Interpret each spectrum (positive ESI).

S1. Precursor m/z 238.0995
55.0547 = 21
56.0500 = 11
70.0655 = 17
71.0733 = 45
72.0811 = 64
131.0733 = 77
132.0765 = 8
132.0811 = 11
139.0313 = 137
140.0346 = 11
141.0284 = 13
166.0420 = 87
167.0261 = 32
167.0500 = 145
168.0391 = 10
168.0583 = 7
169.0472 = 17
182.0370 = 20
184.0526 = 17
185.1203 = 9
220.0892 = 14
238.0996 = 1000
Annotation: The ion is C13H17ClNO+. Class: Oxazinanes. tR 2.7 min.
Peak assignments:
- 55.0547: C4H7+
- 56.0500: C3H6N+
- 70.0655: C4H8N+
- 72.0811: C4H10N+
- 131.0733: C9H9N+•
- 132.0811: C9H10N+
- 139.0313: C8H8Cl+
- 166.0420: C9H9ClN+
- 167.0261: C9H8ClO+
- 167.0500: C9H10ClN+•
- 168.0583: C9H11ClN+
- 182.0370: C9H9ClNO+
- 184.0526: C9H11ClNO+
- 220.0892: C13H15ClN+
- 238.0996: C13H17ClNO+ precursor

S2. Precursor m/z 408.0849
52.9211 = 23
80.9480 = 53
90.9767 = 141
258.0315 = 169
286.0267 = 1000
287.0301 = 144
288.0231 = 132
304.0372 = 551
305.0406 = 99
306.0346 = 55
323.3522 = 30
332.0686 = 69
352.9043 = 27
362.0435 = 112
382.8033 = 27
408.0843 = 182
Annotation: C19H19ClNO7+; most likely C19H18ClNO7 as [M+H]+. No structure assigned. tR 3.3 min.
Ranked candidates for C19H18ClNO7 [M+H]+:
- CCOC(=O)c1c(COCC(=O)O)nc(C)c(C(=O)O)c1-c1ccccc1Cl 49%
- CCOC(=O)c1c(C)nc(CO)c(C(=O)OCC(=O)O)c1-c1ccccc1Cl (in silico) 3%
- something else 48%
Peak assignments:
- 258.0315: C14H9ClNO2+
- 286.0267: C15H9ClNO3+
- 304.0372: C15H11ClNO4+
- 332.0686: C17H15ClNO4+
- 362.0435: C17H13ClNO6+
- 408.0843: C19H19ClNO7+ precursor

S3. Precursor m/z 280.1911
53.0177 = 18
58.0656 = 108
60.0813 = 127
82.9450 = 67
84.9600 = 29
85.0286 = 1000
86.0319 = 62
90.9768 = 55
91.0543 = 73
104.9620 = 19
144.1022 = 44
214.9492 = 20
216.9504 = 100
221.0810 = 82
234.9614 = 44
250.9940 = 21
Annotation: The ion is C16H26NO3+. tR 2.3 min.
Peak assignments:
- 58.0656: C3H8N+
- 60.0813: C3H10N+
- 85.0286: C4H5O2+
- 91.0543: C7H7+
- 144.1022: C7H14NO2+

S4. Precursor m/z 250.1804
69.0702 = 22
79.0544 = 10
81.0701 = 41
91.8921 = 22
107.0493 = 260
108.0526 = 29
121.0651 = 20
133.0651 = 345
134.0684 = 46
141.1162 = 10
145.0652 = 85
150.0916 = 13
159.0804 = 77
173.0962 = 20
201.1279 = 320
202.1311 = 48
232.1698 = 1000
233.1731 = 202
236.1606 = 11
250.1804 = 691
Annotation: C15H23NO2, seen as [M+H]+. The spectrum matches N,O-Didesvenlafaxine, CNCC(c1ccc(O)cc1)C1(O)CCCCC1 (MSI level 2). (Organic oxygen compounds > Organooxygen compounds). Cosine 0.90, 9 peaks. tR 2.5 min.
Peak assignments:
- 69.0702: C5H9+
- 81.0701: C6H9+
- 107.0493: C7H7O+
- 121.0651: C8H9O+
- 133.0651: C9H9O+
- 150.0916: C9H12NO+
- 173.0962: C12H13O+
- 201.1279: C14H17O+
- 232.1698: C15H22NO+
- 250.1804: C15H24NO2+ precursor

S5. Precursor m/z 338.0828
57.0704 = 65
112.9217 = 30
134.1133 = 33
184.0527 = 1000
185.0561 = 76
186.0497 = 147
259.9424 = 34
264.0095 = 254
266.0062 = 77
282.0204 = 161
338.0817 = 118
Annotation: C13H21ClNO5S+; most likely C13H20ClNO5S as [M+H]+. No structure assigned. Class: Organic sulfuric acids and derivatives. tR 2.3 min.
Peak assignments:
- 57.0704: C4H9+
- 184.0527: C9H11ClNO+
- 186.0497: C12H10S+•
- 264.0095: C9H11ClNO4S+
- 282.0204: C9H13ClNO5S+
- 338.0817: C13H21ClNO5S+ precursor

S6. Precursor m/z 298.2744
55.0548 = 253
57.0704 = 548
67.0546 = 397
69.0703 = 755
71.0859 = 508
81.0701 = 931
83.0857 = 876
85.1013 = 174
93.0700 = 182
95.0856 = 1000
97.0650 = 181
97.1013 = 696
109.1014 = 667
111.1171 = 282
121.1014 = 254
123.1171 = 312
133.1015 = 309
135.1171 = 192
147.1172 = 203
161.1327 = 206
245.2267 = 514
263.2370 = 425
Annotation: The ion is C18H36NO2+. tR 5.6 min.
Peak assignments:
- 55.0548: C4H7+
- 57.0704: C4H9+
- 67.0546: C5H7+
- 69.0703: C5H9+
- 71.0859: C5H11+
- 81.0701: C6H9+
- 83.0857: C6H11+
- 85.1013: C6H13+
- 93.0700: C7H9+
- 95.0856: C7H11+
- 97.0650: C6H9O+
- 97.1013: C7H13+
- 109.1014: C8H13+
- 111.1171: C8H15+
- 121.1014: C9H13+
- 123.1171: C9H15+
- 133.1015: C10H13+
- 135.1171: C10H15+
- 147.1172: C11H15+
- 161.1327: C12H17+
- 245.2267: C18H29+
- 263.2370: C18H31O+

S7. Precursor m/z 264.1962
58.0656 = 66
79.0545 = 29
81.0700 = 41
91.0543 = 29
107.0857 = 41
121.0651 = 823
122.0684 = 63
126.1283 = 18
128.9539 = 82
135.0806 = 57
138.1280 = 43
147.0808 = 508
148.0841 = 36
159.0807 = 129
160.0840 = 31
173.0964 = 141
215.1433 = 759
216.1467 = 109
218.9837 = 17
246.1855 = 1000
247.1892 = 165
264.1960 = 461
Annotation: Formula C16H25NO2, ion [M+H]+. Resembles N-Desmethylvenlafaxine (CNCC(c1ccc(OC)cc1)C1(O)CCCCC1) but not peak for peak; possibly an isomer. (Benzenoids / Phenol ethers). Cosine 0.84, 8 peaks. tR 3.0 min.
Peak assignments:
- 91.0543: C7H7+
- 121.0651: C8H9O+
- 138.1280: C9H16N+
- 147.0808: C10H11O+
- 215.1433: C15H19O+
- 246.1855: C16H24NO+
- 264.1960: C16H26NO2+ precursor

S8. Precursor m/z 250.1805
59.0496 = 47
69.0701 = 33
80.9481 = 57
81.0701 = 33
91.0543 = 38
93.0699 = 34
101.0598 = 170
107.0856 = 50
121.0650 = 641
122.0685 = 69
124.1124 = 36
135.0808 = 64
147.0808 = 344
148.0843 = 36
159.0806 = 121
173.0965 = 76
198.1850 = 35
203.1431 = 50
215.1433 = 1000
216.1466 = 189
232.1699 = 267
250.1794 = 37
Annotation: [M+H]+, C15H23NO2, COc1ccc(C(CN)C2(O)CCCCC2)cc1, N,N-Didesmethylvenlafaxine [level 2]. (Benzenoids > Phenol ethers). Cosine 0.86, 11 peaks. tR 3.0 min.
Peak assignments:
- 121.0650: C8H9O+
- 124.1124: C8H14N+
- 135.0808: C9H11O+
- 147.0808: C10H11O+
- 173.0965: C12H13O+
- 203.1431: C14H19O+
- 215.1433: C15H19O+
- 232.1699: C15H22NO+
- 250.1794: C15H24NO2+ precursor

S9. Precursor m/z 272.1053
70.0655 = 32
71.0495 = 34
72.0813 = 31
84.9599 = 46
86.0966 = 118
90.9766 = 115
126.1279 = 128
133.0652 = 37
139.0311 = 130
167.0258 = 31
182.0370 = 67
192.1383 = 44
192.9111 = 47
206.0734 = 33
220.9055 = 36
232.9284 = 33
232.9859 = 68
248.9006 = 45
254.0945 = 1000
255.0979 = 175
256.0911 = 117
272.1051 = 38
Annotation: C13H19ClNO3+; most likely C13H18ClNO3 as [M+H]+. No structure assigned. tR 2.5 min.
Ranked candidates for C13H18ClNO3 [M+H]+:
- CC(NC(C)(CO)CO)C(=O)c1cccc(Cl)c1 (in silico) 12%
- CC1NC(C)(CO)COC1(O)c1cccc(Cl)c1 (in silico) 4%
- 2-(3-chlorophenyl)-4-hydroxy-3,5,5-trimethylmorpholin-2-ol, CC1N(O)C(C)(C)COC1(O)c1cccc(Cl)c1 3%
- something else 81%
Peak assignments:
- 86.0966: C5H12N+
- 126.1279: C8H16N+
- 139.0311: C8H8Cl+
- 182.0370: C9H9ClNO+
- 192.1383: C12H18NO+
- 254.0945: C13H17ClNO2+
- 272.1051: C13H19ClNO3+ precursor

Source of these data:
Species: Homo sapiens
MS platform: Q Exactive
Material: serum
Project: U19 T1000 Serum Untargeted Metabolomics
Keywords: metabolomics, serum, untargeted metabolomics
